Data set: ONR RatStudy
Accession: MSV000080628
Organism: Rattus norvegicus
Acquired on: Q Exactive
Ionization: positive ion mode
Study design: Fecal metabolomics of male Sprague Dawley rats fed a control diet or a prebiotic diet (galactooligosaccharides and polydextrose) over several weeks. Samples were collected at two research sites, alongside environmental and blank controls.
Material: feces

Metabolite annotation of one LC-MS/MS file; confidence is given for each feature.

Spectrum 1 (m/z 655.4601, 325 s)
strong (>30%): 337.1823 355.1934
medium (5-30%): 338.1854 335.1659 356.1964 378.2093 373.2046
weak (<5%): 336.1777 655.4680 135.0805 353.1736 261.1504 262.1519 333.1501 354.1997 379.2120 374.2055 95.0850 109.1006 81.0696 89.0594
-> No confident match or formula.

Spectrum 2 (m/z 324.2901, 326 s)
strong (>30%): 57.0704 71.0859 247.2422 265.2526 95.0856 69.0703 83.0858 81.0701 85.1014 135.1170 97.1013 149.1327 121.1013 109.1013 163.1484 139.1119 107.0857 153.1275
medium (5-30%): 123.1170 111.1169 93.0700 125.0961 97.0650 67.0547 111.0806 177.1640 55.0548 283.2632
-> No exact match. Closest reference: FA 18:1 amide ([M+H]+ 282.2791), shifted by +42.0106 (+C2H2O). Formula C20H37NO2, [M+H]+. Likely change: an acetyl group added. The scaffold is a hypothesis.
Peak assignments: 265.2526: C18H33O+ loss of C2H5NO; 247.2422: C18H31+ loss of C2H7NO2; 177.1640: C13H21+; 163.1484: C12H19+; 153.1275: C10H17O+; 149.1327: C11H17+; 139.1119: C9H15O+; 135.1170: C10H15+; 125.0961: C8H13O+; 123.1170: C9H15+; 121.1013: C9H13+; 111.1169: C8H15+; 111.0806: C7H11O+; 109.1013: C8H13+; 107.0857: C8H11+; 97.1013: C7H13+; 97.0650: C6H9O+; 95.0856: C7H11+; 93.0700: C7H9+; 85.1014: C6H13+; 83.0858: C6H11+; 81.0701: C6H9+; 71.0859: C5H11+; 69.0703: C5H9+; 67.0547: C5H7+; 57.0704: C4H9+; 55.0548: C4H7+

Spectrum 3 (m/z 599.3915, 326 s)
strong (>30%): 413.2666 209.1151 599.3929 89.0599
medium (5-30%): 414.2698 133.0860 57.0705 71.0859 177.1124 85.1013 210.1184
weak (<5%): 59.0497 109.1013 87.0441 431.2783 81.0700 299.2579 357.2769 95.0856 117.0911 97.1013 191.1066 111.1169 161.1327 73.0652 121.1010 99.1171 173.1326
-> C34H56NaO7+; most likely C34H56O7 as [M+Na]+. No structure assigned. Likely class: Steroids and steroid derivatives. (p = 0.95).
Peak assignments: 599.3929: C34H56NaO7+ (precursor); 413.2666: C24H38NaO4+; 209.1151: C10H18NaO3+; 85.1013: C6H13+; 71.0859: C5H11+; 59.0497: C3H7O+; 57.0705: C4H9+

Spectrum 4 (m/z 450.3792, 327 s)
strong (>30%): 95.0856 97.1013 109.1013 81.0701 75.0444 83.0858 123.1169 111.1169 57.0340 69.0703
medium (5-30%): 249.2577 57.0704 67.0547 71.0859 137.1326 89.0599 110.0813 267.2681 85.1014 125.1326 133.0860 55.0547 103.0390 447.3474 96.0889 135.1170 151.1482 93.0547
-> C24H52NO6+; most likely C24H48O6 as [M+NH4]+. No structure assigned. Likely class: Fatty Acyls. (p = 0.96).
Peak assignments: 151.1482: C11H19+; 137.1326: C10H17+; 135.1170: C10H15+; 125.1326: C9H17+; 123.1169: C9H15+; 111.1169: C8H15+; 109.1013: C8H13+; 103.0390: C4H7O3+; 97.1013: C7H13+; 95.0856: C7H11+; 93.0547: C3H9O3+; 85.1014: C6H13+; 83.0858: C6H11+; 81.0701: C6H9+; 75.0444: C3H7O2+; 71.0859: C5H11+; 69.0703: C5H9+; 67.0547: C5H7+; 57.0704: C4H9+; 57.0340: C3H5O+; 55.0547: C4H7+

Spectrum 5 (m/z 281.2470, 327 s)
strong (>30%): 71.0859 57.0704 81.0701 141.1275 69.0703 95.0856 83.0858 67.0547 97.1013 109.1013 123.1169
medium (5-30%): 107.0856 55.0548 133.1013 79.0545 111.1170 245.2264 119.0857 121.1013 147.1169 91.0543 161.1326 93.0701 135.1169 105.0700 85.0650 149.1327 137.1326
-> Composition C18H33O2+; not identified further. Likely class: Fatty Acyls. (p = 1.00).
Peak assignments: 245.2264: C18H29+ loss of 2 H2O; 149.1327: C11H17+; 147.1169: C11H15+; 141.1275: C9H17O+; 137.1326: C10H17+; 135.1169: C10H15+; 133.1013: C10H13+; 123.1169: C9H15+; 121.1013: C9H13+; 119.0857: C9H11+; 111.1170: C8H15+; 109.1013: C8H13+; 107.0856: C8H11+; 105.0700: C8H9+; 97.1013: C7H13+; 95.0856: C7H11+; 93.0701: C7H9+; 91.0543: C7H7+; 85.0650: C5H9O+; 83.0858: C6H11+; 81.0701: C6H9+; 79.0545: C6H7+; 71.0859: C5H11+; 69.0703: C5H9+; 67.0547: C5H7+; 57.0704: C4H9+; 55.0548: C4H7+

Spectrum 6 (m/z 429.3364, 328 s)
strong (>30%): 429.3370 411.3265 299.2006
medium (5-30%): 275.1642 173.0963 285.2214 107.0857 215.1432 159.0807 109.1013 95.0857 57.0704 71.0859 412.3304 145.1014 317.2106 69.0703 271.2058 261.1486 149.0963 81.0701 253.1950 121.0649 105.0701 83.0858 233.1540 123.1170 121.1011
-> Composition C28H45O3+; not identified further. (p = 1.00).
Peak assignments: 429.3370: C28H45O3+ (precursor); 411.3265: C28H43O2+ loss of H2O; 317.2106: C20H29O3+; 299.2006: C20H27O2+; 285.2214: C20H29O+; 275.1642: C17H23O3+; 271.2058: C19H27O+; 261.1486: C16H21O3+; 253.1950: C19H25+; 233.1540: C15H21O2+; 215.1432: C15H19O+; 173.0963: C12H13O+; 159.0807: C11H11O+; 149.0963: C10H13O+; 145.1014: C11H13+; 123.1170: C9H15+; 121.1011: C9H13+; 121.0649: C8H9O+; 109.1013: C8H13+; 107.0857: C8H11+; 105.0701: C8H9+; 95.0857: C7H11+; 83.0858: C6H11+; 81.0701: C6H9+; 71.0859: C5H11+; 69.0703: C5H9+; 57.0704: C4H9+

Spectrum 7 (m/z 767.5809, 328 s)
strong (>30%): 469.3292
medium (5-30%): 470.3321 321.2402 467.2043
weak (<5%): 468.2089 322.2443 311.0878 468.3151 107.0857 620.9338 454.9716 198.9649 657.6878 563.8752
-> Not annotated.

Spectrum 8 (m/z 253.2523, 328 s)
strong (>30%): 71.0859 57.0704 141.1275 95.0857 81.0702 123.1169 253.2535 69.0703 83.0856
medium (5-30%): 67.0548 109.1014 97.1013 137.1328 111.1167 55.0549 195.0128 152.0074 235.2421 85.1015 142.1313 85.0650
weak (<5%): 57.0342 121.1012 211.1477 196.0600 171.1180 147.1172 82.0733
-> Composition C17H33O+; not identified further. Likely class: Fatty Acyls. (p = 1.00).
Peak assignments: 253.2535: C17H33O+ (precursor); 235.2421: C17H31+ loss of H2O; 141.1275: C9H17O+; 137.1328: C10H17+; 123.1169: C9H15+; 121.1012: C9H13+; 111.1167: C8H15+; 109.1014: C8H13+; 97.1013: C7H13+; 95.0857: C7H11+; 85.1015: C6H13+; 85.0650: C5H9O+; 83.0856: C6H11+; 81.0702: C6H9+; 71.0859: C5H11+; 69.0703: C5H9+; 67.0548: C5H7+; 57.0704: C4H9+; 57.0342: C3H5O+; 55.0549: C4H7+
